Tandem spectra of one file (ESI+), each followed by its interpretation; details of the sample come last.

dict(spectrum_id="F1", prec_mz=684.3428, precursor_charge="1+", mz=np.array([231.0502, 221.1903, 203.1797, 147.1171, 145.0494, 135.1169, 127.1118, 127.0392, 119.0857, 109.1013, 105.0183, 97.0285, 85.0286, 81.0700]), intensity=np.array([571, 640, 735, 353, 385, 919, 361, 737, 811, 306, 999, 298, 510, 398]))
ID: Likely formula C30H50O16 ([M+NH4]+, ion C30H54NO16+). Confidence 0.99. RT 174 s.
Annotated peaks: 81.0700 C6H9+; 85.0286 C4H5O2+; 97.0285 C5H5O2+; 105.0183 C3H5O4+; 109.1013 C8H13+; 119.0857 C9H11+; 127.0392 C6H7O3+; 127.1118 C8H15O+; 135.1169 C10H15+; 145.0494 C6H9O4+; 147.1171 C11H15+; 203.1797 C15H23+; 221.1903 C15H25O+; 231.0502 C9H11O7+

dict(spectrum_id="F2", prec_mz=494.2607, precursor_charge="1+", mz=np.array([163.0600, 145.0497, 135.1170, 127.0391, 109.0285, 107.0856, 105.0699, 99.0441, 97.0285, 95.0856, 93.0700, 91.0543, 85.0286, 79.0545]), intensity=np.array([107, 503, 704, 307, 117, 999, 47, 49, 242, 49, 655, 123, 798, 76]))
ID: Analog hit: a known compound | CC1(C)C2CC=C(COC3OC(COC4OCC(O)(CO)C4O)C(O)C(O)C3O)C1C2 | [M+NH4]+ | delta +30.0106 | +CH2O. So [M+NH4]+ of C22H36O11. The scaffold is a hypothesis. RT 178 s.
Annotated peaks: 79.0545 C6H7+; 85.0286 C4H5O2+; 91.0543 C7H7+; 93.0700 C7H9+; 95.0856 C7H11+; 97.0285 C5H5O2+; 99.0441 C5H7O2+; 105.0699 C8H9+; 107.0856 C8H11+; 109.0285 C6H5O2+; 127.0391 C6H7O3+; 135.1170 C10H15+; 145.0497 C6H9O4+; 163.0600 C6H11O5+

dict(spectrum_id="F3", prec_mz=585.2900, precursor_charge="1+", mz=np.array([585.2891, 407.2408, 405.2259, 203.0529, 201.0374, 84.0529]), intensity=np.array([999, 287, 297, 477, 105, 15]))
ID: Likely formula C27H46O12 ([M+Na]+, ion C27H46NaO12+). Confidence 0.99. RT 173 s.
Annotated peaks: 201.0374 C6H10NaO6+; 203.0529 C6H12NaO6+; 405.2259 C21H34NaO6+; 407.2408 C21H36NaO6+; 585.2891 C27H46NaO12+ precursor

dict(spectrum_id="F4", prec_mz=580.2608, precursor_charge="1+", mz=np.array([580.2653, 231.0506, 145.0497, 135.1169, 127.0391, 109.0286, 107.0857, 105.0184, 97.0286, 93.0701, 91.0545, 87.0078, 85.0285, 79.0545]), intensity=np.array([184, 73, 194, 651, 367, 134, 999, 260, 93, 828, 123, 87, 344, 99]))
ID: Composition C23H43NNaO14+; not identified further. Another ion of the same compound would help confirm this. Confidence 0.92. RT 192 s.
Annotated peaks: 79.0545 C6H7+; 85.0285 C4H5O2+; 87.0078 C3H3O3+; 91.0545 C7H7+; 93.0701 C7H9+; 97.0286 C5H5O2+; 105.0184 C3H5O4+; 107.0857 C8H11+; 109.0286 C6H5O2+; 127.0391 C6H7O3+; 135.1169 C10H15+; 145.0497 C6H9O4+; 231.0506 C9H11O7+; 580.2653 C23H43NNaO14+ precursor

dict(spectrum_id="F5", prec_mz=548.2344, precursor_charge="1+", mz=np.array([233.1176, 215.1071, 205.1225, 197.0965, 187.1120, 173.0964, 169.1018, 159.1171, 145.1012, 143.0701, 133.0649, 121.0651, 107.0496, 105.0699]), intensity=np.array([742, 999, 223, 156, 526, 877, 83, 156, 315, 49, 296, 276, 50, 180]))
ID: Likely formula C24H34O13 ([M+NH4]+, ion C24H38NO13+). Confidence 0.88. RT 190 s.
Annotated peaks: 105.0699 C8H9+; 107.0496 C7H7O+; 121.0651 C8H9O+; 133.0649 C9H9O+; 143.0701 C7H11O3+; 145.1012 C11H13+; 159.1171 C12H15+; 169.1018 C13H13+; 173.0964 C12H13O+; 187.1120 C13H15O+; 197.0965 C14H13O+; 205.1225 C13H17O2+; 215.1071 C14H15O2+; 233.1176 C14H17O3+

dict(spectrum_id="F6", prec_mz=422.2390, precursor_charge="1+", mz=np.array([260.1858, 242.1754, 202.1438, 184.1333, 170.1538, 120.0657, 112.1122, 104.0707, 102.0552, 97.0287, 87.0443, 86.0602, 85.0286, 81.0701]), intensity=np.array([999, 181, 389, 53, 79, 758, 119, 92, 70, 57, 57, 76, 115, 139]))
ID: Composition C19H36NO9+; not identified further. Confidence 0.94. RT 177 s.
Annotated peaks: 81.0701 C6H9+; 85.0286 C4H5O2+; 86.0602 C4H8NO+; 87.0443 C4H7O2+; 97.0287 C5H5O2+; 102.0552 C4H8NO2+; 104.0707 C4H10NO2+; 112.1122 C7H14N+; 120.0657 C4H10NO3+; 170.1538 C10H20NO+; 184.1333 C10H18NO2+; 202.1438 C10H20NO3+; 242.1754 C13H24NO3+; 260.1858 C13H26NO4+

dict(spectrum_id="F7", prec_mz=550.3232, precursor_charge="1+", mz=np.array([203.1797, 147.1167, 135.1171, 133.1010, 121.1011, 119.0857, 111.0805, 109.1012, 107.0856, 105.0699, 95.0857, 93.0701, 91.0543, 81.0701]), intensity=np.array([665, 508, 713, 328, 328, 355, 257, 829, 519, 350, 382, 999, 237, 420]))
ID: Likely formula C26H44O11 ([M+NH4]+, ion C26H48NO11+). Confidence 0.98. RT 188 s.
Annotated peaks: 81.0701 C6H9+; 91.0543 C7H7+; 93.0701 C7H9+; 95.0857 C7H11+; 105.0699 C8H9+; 107.0856 C8H11+; 109.1012 C8H13+; 111.0805 C7H11O+; 119.0857 C9H11+; 121.1011 C9H13+; 133.1010 C10H13+; 135.1171 C10H15+; 147.1167 C11H15+; 203.1797 C15H23+

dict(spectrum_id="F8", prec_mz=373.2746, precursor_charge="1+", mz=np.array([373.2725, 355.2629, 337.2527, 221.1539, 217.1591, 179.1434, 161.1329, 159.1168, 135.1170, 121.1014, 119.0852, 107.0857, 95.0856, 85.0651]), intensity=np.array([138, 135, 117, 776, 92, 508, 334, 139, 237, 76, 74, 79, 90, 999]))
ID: Composition C24H37O3+; not identified further. Confidence 0.99. RT 191 s.
Annotated peaks: 85.0651 C5H9O+; 95.0856 C7H11+; 107.0857 C8H11+; 119.0852 C9H11+; 121.1014 C9H13+; 135.1170 C10H15+; 159.1168 C12H15+; 161.1329 C12H17+; 179.1434 C12H19O+; 217.1591 C15H21O+; 221.1539 C14H21O2+; 337.2527 C24H33O+ (loss of 2 H2O); 355.2629 C24H35O2+ (loss of H2O); 373.2725 C24H37O3+ precursor

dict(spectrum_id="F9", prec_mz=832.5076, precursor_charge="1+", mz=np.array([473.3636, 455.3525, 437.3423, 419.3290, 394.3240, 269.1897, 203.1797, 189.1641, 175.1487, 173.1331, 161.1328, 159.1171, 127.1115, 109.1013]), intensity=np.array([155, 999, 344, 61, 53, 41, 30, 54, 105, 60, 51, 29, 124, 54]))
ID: Likely formula C42H70O15 ([M+NH4]+, ion C42H74NO15+). Confidence 0.96. RT 169 s.
Annotated peaks: 109.1013 C8H13+; 127.1115 C8H15O+; 161.1328 C12H17+; 173.1331 C13H17+; 175.1487 C13H19+; 189.1641 C14H21+; 269.1897 C19H25O+; 437.3423 C30H45O2+; 455.3525 C30H47O3+; 473.3636 C30H49O4+

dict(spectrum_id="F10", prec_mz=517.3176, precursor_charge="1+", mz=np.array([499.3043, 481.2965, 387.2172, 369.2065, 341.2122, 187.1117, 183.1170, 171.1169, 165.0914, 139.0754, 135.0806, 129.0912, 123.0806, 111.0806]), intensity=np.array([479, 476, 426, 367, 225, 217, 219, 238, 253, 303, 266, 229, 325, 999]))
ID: Formula C30H44O7, ion [M+H]+. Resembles Cucurbitacin D (CC(C)(O)C=CC(=O)C(C)(O)C1C(O)CC2(C)C3CC=C4C(CC(O)C(=O)C4(C)C)C3(C)C(=O)CC12C) but not peak for peak; possibly an isomer. RT 180 s.
Annotated peaks: 111.0806 C7H11O+; 123.0806 C8H11O+; 135.0806 C9H11O+; 139.0754 C8H11O2+; 165.0914 C10H13O2+; 171.1169 C13H15+; 187.1117 C13H15O+; 369.2065 C23H29O4+; 387.2172 C23H31O5+; 481.2965 C30H41O5+ (loss of 2 H2O); 499.3043 C30H43O6+ (loss of H2O)

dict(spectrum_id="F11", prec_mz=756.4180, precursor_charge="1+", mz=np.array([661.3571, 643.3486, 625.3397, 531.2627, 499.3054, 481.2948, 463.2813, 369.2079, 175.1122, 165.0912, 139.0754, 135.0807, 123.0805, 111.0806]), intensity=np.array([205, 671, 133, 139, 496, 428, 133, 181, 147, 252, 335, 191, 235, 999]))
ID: Likely formula C38H58O14 ([M+NH4]+, ion C38H62NO14+). Confidence 0.98. RT 170 s.
Annotated peaks: 111.0806 C7H11O+; 123.0805 C8H11O+; 135.0807 C9H11O+; 139.0754 C8H11O2+; 165.0912 C10H13O2+; 175.1122 C12H15O+; 369.2079 C23H29O4+; 499.3054 C30H43O6+; 625.3397 C36H49O9+; 643.3486 C36H51O10+; 661.3571 C36H53O11+ (loss of C2H9NO3)
Possible structures for C38H58O14 [M+NH4]+ (probability): CC(=O)OC(C)(C)C=CC(=O)C(C)(O)C1C(O)CC2(C)C3C(O)C=C4C(CC(OC5OC(CO)C(O)C(O)C5O)C(O)C4(C)C)C3(C)C(=O)CC12C (in silico) (14%); other (86%)

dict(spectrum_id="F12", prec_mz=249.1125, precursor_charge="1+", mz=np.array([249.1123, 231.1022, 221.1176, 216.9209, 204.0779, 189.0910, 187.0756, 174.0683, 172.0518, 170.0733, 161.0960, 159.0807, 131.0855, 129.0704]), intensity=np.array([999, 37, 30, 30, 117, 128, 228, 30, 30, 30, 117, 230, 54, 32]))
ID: Composition C14H17O4+; not identified further. Confidence 1.00. RT 175 s.
Annotated peaks: 129.0704 C10H9+; 131.0855 C10H11+; 159.0807 C11H11O+ (loss of C3H6O3); 161.0960 C11H13O+ (loss of C3H4O3); 170.0733 C12H10O+•; 172.0518 C11H8O2+•; 174.0683 C11H10O2+•; 187.0756 C12H11O2+ (loss of C2H6O2); 189.0910 C12H13O2+ (loss of C2H4O2); 204.0779 C12H12O3+•; 221.1176 C13H17O3+ (loss of CO); 231.1022 C14H15O3+ (loss of H2O); 249.1123 C14H17O4+ precursor

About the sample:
Species: Cucumis melo
Acquired on: Q Exactive
Sample metadata: material: stem 5; treatment: Bacillus FZB42
Title: bacterized plants
